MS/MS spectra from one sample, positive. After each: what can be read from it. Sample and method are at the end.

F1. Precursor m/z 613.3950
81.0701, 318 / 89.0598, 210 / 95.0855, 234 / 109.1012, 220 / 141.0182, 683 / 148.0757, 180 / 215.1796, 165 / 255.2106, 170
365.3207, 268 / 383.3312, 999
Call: Ion C33H57O10+, likely [M+H]+ of C33H56O10; structure open. Class: Steroids and steroid derivatives. Elutes at 5.2 min.
Peak formulas, by exact mass: 81.0701: C6H9+; 89.0598: C4H9O2+; 95.0855: C7H11+; 109.1012: C8H13+; 141.0182: C6H5O4+; 215.1796: C16H23+; 255.2106: C19H27+; 383.3312: C27H43O+

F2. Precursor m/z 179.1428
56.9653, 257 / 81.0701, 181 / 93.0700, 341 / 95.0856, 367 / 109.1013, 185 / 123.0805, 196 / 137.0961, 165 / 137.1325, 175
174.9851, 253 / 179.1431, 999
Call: Ion formula C12H19O+; adduct and structure open. Elutes at 5.3 min.
Peak formulas, by exact mass: 81.0701: C6H9+; 93.0700: C7H9+; 95.0856: C7H11+; 109.1013: C8H13+; 123.0805: C8H11O+; 137.0961: C9H13O+; 137.1325: C10H17+; 179.1431: precursor

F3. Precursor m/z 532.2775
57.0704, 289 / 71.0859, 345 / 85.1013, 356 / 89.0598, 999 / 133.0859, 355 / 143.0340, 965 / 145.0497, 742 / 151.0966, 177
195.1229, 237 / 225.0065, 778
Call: Ion C22H46NO11S+, likely [M+NH4]+ of C22H42O11S; structure open. Class: Fatty Acyls. Elutes at 5.3 min.
Peak formulas, by exact mass: 57.0704: C4H9+; 71.0859: C5H11+; 85.1013: C6H13+; 89.0598: C4H9O2+; 143.0340: C6H7O4+; 145.0497: C6H9O4+; 151.0966: C6H15O4+; 195.1229: C8H19O5+; 225.0065: C6H9O7S+

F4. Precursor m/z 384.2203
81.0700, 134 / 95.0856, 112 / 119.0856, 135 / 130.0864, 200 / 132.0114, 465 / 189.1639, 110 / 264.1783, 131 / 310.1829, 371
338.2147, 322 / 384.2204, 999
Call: Ion C20H34NO4S+, likely [M+H]+ of C20H33NO4S; structure open. Elutes at 5.4 min.
Peak formulas, by exact mass: 81.0700: C6H9+; 95.0856: C7H11+; 119.0856: C9H11+; 130.0864: C6H12NO2+; 132.0114: C4H6NO2S+; 189.1639: C14H21+; 264.1783: C16H26NS+; 310.1829: C17H28NO2S+; 338.2147: C19H32NO2S+; 384.2204: precursor

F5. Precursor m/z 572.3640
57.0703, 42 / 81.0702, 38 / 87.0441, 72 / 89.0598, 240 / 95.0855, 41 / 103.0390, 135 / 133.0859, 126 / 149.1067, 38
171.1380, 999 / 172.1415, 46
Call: Ion C26H54NO12+, likely [M+NH4]+ of C26H50O12; structure open. Class: Carboxylic acids and derivatives. Elutes at 5.3 min.
Structure candidates for C26H50O12 [M+NH4]+, most likely first: CCCCCCCC(=O)OCCOCCOCCOCCOCCOCCOCCOCCOCC(=O)O: 46%; CCCCC(CC)C(=O)OCCOCCOCCOCCOCCOCCOCCOCCOCC(=O)O: 10%; none of these: 44%
Peak formulas, by exact mass: 57.0703: C4H9+; 87.0441: C4H7O2+; 89.0598: C4H9O2+; 95.0855: C7H11+; 103.0390: C4H7O3+; 171.1380: C10H19O2+

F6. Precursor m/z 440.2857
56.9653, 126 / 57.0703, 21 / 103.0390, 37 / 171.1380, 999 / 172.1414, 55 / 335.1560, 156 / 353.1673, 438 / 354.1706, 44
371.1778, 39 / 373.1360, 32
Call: Ion C20H42NO9+, likely [M+NH4]+ of C20H38O9; structure open. Elutes at 5.3 min.
Structure candidates for C20H38O9 [M+NH4]+, most likely first: CCCCCCCC(=O)OCCOCCOCCOCCOCCOCC(=O)O: 48%; CCCCC(CC)C(=O)OCCOCCOCCOCCOCCOCC(=O)O: 14%; none of these: 38%
Peak formulas, by exact mass: 171.1380: C10H19O2+

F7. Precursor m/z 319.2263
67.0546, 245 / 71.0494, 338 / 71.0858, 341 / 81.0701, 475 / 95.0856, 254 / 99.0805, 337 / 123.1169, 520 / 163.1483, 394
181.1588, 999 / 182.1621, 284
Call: Ion formula C20H31O3+; adduct and structure open. Elutes at 5.6 min.
Peak formulas, by exact mass: 67.0546: C5H7+; 71.0494: C4H7O+; 71.0858: C5H11+; 81.0701: C6H9+; 95.0856: C7H11+; 99.0805: C6H11O+; 123.1169: C9H15+; 163.1483: C12H19+; 181.1588: C12H21O+

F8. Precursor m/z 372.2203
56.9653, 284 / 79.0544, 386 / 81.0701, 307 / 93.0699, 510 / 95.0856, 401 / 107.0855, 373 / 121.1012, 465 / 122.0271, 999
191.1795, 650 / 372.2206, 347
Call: Ion C19H34NO4S+, likely [M+H]+ of C19H33NO4S; structure open. Elutes at 5.4 min.
Structure candidates for C19H33NO4S [M+H]+, most likely first: CCCCCCCCCC=CC=CC(CC(=O)O)SCC(N)C(=O)O (in silico): 10%; none of these: 90%
Peak formulas, by exact mass: 79.0544: C6H7+; 81.0701: C6H9+; 93.0699: C7H9+; 95.0856: C7H11+; 107.0855: C8H11+; 121.1012: C9H13+; 122.0271: C3H8NO2S+; 191.1795: C14H23+; 372.2206: precursor

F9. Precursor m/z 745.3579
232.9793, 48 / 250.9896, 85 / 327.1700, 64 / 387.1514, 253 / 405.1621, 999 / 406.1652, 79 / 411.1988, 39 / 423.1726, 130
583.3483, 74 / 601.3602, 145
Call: Not annotated. Elutes at 5.4 min.

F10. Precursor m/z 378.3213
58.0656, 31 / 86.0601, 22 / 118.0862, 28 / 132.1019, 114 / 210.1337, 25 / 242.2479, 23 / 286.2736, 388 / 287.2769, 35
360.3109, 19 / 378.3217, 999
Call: Ion formula C20H44NO5+; adduct and structure open. Elutes at 5.5 min.
Peak formulas, by exact mass: 58.0656: C3H8N+; 86.0601: C4H8NO+; 118.0862: C5H12NO2+; 132.1019: C6H14NO2+; 210.1337: C8H20NO5+; 242.2479: C15H32NO+; 286.2736: C17H36NO2+; 360.3109: C20H42NO4+; 378.3217: precursor

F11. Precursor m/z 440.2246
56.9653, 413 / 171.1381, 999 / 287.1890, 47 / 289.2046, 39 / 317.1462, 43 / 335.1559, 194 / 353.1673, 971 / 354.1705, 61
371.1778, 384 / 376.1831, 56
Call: No annotation. Elutes at 5.2 min.

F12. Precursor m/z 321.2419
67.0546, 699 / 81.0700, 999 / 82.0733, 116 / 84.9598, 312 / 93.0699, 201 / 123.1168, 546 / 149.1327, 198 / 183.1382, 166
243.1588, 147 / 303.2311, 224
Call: Ion formula C20H33O3+; adduct and structure open. Elutes at 5.5 min.
Peak formulas, by exact mass: 67.0546: C5H7+; 81.0700: C6H9+; 93.0699: C7H9+; 123.1168: C9H15+; 149.1327: C11H17+; 183.1382: C11H19O2+; 303.2311: C20H31O2+

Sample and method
Species: Homo sapiens
MS platform: Q Exactive
Study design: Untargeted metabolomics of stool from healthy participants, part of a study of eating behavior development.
Extract: ethanol-water (9:1)
Method: C18 RP-UHPLC, Q Exactive, positive mode
Clinical group: healthy
Material: stool
Study: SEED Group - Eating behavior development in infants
Tags: Metabolomics
Repository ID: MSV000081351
